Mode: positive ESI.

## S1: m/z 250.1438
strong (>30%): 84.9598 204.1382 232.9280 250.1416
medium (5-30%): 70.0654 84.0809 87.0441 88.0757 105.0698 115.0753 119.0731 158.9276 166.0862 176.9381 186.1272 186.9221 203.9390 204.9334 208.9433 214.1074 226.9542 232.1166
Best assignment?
Ion formula C14H20NO3+; adduct and structure open. (p = 0.99). Observed at 107 s.
Assigned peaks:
  250.1416 C14H20NO3+ precursor
  204.1382 C13H18NO+ (loss of CH2O2)
  186.1272 C13H16N+ (loss of CH2O2 + H2O)
  166.0862 C9H12NO2+ (loss of C5H8O)
  119.0731 C8H9N+•
  115.0753 C6H11O2+ (loss of C8H9NO)
  105.0698 C8H9+ (loss of C6H11NO3)
  88.0757 C4H10NO+ (loss of C10H10O2)
  87.0441 C4H7O2+ (loss of C10H13NO)
  84.0809 C5H10N+ (loss of C9H10O3)
  70.0654 C4H8N+ (loss of C10H12O3)

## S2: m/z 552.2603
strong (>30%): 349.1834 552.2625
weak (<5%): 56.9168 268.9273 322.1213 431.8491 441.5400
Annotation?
No confident match or formula. Observed at 107 s.

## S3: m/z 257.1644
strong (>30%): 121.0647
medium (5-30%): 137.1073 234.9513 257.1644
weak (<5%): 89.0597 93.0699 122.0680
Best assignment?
Ion formula C16H21N2O+; adduct and structure open. (p = 1.00). Observed at 113 s.
Assigned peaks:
  257.1644 C16H21N2O+ precursor
  137.1073 C8H13N2+ (loss of C8H8O)
  121.0647 C8H9O+ (loss of C8H12N2)
  93.0699 C7H9+ (loss of C9H12N2O)

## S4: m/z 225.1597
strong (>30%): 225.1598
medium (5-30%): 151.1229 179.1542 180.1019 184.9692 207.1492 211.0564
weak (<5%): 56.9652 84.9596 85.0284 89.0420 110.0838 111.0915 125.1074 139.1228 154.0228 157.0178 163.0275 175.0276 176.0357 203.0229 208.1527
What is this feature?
Ion formula C12H21N2O2+; adduct and structure open. (p = 0.94). Observed at 120 s.
Assigned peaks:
  225.1598 C12H21N2O2+ precursor
  207.1492 C12H19N2O+ (loss of H2O)
  180.1019 C10H14NO2+ (loss of C2H7N)
  179.1542 C11H19N2+ (loss of CH2O2)
  151.1229 C9H15N2+ (loss of C3H6O2)
  139.1228 C8H15N2+ (loss of C4H6O2)
  125.1074 C7H13N2+ (loss of C5H8O2)
  111.0915 C6H11N2+ (loss of C6H10O2)
  85.0284 C4H5O2+ (loss of C8H16N2)

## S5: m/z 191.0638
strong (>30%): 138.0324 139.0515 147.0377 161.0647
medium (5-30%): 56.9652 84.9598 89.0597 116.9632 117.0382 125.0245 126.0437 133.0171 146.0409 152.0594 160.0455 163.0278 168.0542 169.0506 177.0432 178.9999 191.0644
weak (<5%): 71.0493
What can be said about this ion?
Unknown. Observed at 125 s.

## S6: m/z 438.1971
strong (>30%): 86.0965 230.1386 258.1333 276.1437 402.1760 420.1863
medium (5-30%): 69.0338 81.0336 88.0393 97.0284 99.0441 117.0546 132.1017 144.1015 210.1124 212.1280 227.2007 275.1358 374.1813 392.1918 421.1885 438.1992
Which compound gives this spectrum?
Ion formula C18H32NO11+; adduct and structure open. (p = 0.99). Observed at 131 s.
Assigned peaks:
  438.1992 C18H32NO11+ precursor
  420.1863 C18H30NO10+ (loss of H2O)
  402.1760 C18H28NO9+ (loss of 2 H2O)
  392.1918 C17H30NO9+ (loss of CH2O2)
  374.1813 C17H28NO8+ (loss of CH2O2 + H2O)
  276.1437 C12H22NO6+ (loss of C6H10O5)
  258.1333 C12H20NO5+ (loss of C6H12O6)
  230.1386 C11H20NO4+
  227.2007 C14H27O2+
  212.1280 C11H18NO3+
  210.1124 C11H16NO3+
  144.1015 C7H14NO2+
  132.1017 C6H14NO2+
  117.0546 C5H9O3+
  99.0441 C5H7O2+
  97.0284 C5H5O2+
  88.0393 C3H6NO2+
  86.0965 C5H12N+
  81.0336 C5H5O+
  69.0338 C4H5O+

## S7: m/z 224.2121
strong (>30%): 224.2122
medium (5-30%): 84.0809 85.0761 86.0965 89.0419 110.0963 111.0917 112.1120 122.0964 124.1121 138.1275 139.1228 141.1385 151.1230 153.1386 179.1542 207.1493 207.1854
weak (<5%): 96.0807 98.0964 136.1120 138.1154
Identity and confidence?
C13H26N3+; most likely C13H25N3 as [M+H]+. No structure assigned. (p = 0.72). Observed at 131 s.
Assigned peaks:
  224.2122 C13H26N3+ precursor
  207.1854 C13H23N2+ (loss of NH3)
  179.1542 C11H19N2+ (loss of C2H7N)
  153.1386 C9H17N2+ (loss of C4H9N)
  151.1230 C9H15N2+ (loss of C4H11N)
  141.1385 C8H17N2+ (loss of C5H9N)
  139.1228 C8H15N2+ (loss of C5H11N)
  138.1275 C9H16N+ (loss of C4H10N2)
  136.1120 C9H14N+ (loss of C4H12N2)
  124.1121 C8H14N+ (loss of C5H12N2)
  122.0964 C8H12N+ (loss of C5H14N2)
  112.1120 C7H14N+ (loss of C6H12N2)
  111.0917 C6H11N2+ (loss of C7H15N)
  110.0963 C7H12N+ (loss of C6H14N2)
  98.0964 C6H12N+ (loss of C7H14N2)
  96.0807 C6H10N+ (loss of C7H16N2)
  86.0965 C5H12N+ (loss of C8H14N2)
  85.0761 C4H9N2+ (loss of C9H17N)
  84.0809 C5H10N+ (loss of C8H16N2)

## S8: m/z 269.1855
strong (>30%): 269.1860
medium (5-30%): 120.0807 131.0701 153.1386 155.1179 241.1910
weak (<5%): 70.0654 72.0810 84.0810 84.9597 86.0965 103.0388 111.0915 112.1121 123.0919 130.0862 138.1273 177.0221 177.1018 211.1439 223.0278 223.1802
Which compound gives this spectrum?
C14H25N2O3+; most likely C14H24N2O3 as [M+H]+. No structure assigned. (p = 0.82). Observed at 133 s.
Assigned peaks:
  269.1860 C14H25N2O3+ precursor
  241.1910 C13H25N2O2+ (loss of CO)
  223.1802 C13H23N2O+ (loss of CH2O2)
  211.1439 C11H19N2O2+ (loss of C3H6O)
  155.1179 C8H15N2O+ (loss of C6H10O2)
  153.1386 C9H17N2+ (loss of C5H8O3)
  138.1273 C9H16N+ (loss of C5H9NO3)
  131.0701 C6H11O3+ (loss of C8H14N2)
  130.0862 C6H12NO2+ (loss of C8H13NO)
  123.0919 C7H11N2+ (loss of C7H14O3)
  120.0807 C8H10N+ (loss of C6H15NO3)
  112.1121 C7H14N+ (loss of C7H11NO3)
  111.0915 C6H11N2+ (loss of C8H14O3)
  103.0388 C4H7O3+ (loss of C10H18N2)
  86.0965 C5H12N+ (loss of C9H13NO3)
  84.0810 C5H10N+ (loss of C9H15NO3)
  72.0810 C4H10N+ (loss of C10H15NO3)
  70.0654 C4H8N+ (loss of C10H17NO3)

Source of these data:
Organism or sample type: Homo sapiens
Mass spectrometer: Q Exactive
Study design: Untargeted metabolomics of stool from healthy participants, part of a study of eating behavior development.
Extract: ethanol-water (9:1)
Clinical group: healthy
Method: C18 RP-UHPLC, Q Exactive, positive mode
Material: stool
Study: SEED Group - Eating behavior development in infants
